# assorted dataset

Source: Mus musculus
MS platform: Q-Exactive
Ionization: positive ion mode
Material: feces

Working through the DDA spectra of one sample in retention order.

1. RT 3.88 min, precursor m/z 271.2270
strong (>30%): 55.0548 [C4H7+] 69.0703 [C5H9+] 81.0701 [C6H9+] 83.0857 [C6H11+] 95.0856 [C7H11+] 97.1013 [C7H13+] 109.1015 [C8H13+] 121.1016 [C9H13+] 135.1173 [C10H15+] 217.1953 [C16H25+ (loss of 3 H2O)]
Annotation: Ion formula C16H31O3+; adduct and structure open. Estimated probability 1.00.

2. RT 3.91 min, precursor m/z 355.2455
strong (>30%): 355.2458 [C18H36NaO5+ (precursor)]
medium (5-30%): 81.0701 [C6H9+] 95.0856 [C7H11+] 133.1016 [C10H13+] 145.1015 [C11H13+] 147.1172 [C11H15+] 159.1169 [C12H15+] 161.1326 [C12H17+] 173.1329 [C13H17+] 337.2529
Annotation: Best formula C18H36O5 as [M+Na]+; not identified further.

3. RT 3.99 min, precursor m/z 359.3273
strong (>30%): 72.0811 [C4H10N+] 81.0701 [C6H9+] 85.0286 [C4H5O2+] 95.0856 [C7H11+] 324.2900 [C20H38NO2+ (loss of H2O + NH3)] 341.3166 [C20H41N2O2+ (loss of H2O)] 359.3271 [C20H43N2O3+ (precursor)]
medium (5-30%): 93.0701 [C7H9+] 109.1015 [C8H13+] 325.2932
Annotation: Ion C20H43N2O3+, likely [M+H]+ of C20H42N2O3; structure open. Estimated probability 0.94.
Ranked candidates for C20H42N2O3 [M+H]+: NCCCCNC(=O)CCCCCCCCC(O)CCCCCCO (in silico) (0.09); NCCCCNC(=O)CCCCCCCC(O)CCCCCCCO (in silico) (0.07); something else (0.84)

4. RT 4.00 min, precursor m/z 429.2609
strong (>30%): 81.0701 [C6H9+] 95.0856 [C7H11+] 123.0444 [C7H7O2+] 133.0653 [C9H9O+] 147.1173 [C11H15+] 159.1170 [C12H15+] 335.2374 [C24H31O+ (loss of H7NaO4)] 353.2478 [C24H33O2+ (loss of H5NaO3)] 371.2585 [C24H35O3+ (loss of H3NaO2)] 429.2611 [C24H38NaO5+ (precursor)]
Annotation: Ion C24H38NaO5+, likely [M+Na]+ of C24H38O5; structure open. Estimated probability 0.92.

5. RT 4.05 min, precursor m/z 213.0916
strong (>30%): 107.0494 [C7H7O+] 135.0446 [C8H7O2+ (loss of C6H6)] 149.9407 213.0916 [C14H13O2+ (precursor)]
medium (5-30%): 91.0543 [C7H7+] 121.0288 [C7H5O2+ (loss of C7H8)] 131.9303 136.0480 167.0859 [C13H11+ (loss of CH2O2)] 172.9568
Annotation: Ion C14H13O2+, likely [M+H]+ of C14H12O2; structure open. Estimated probability 0.94.
Ranked candidates for C14H12O2 [M+H]+: Pinosylvin, Oc1cc(O)cc(C=Cc2ccccc2)c1 (0.11); 4-[(E)-2-phenylethenyl]benzene-1,2-diol, Oc1ccc(C=Cc2ccccc2)cc1O (0.05); 2-phenyl-2,3-dihydro-1-benzofuran-5-ol, Oc1ccc2c(c1)CC(c1ccccc1)O2 (0.04); something else (0.80)
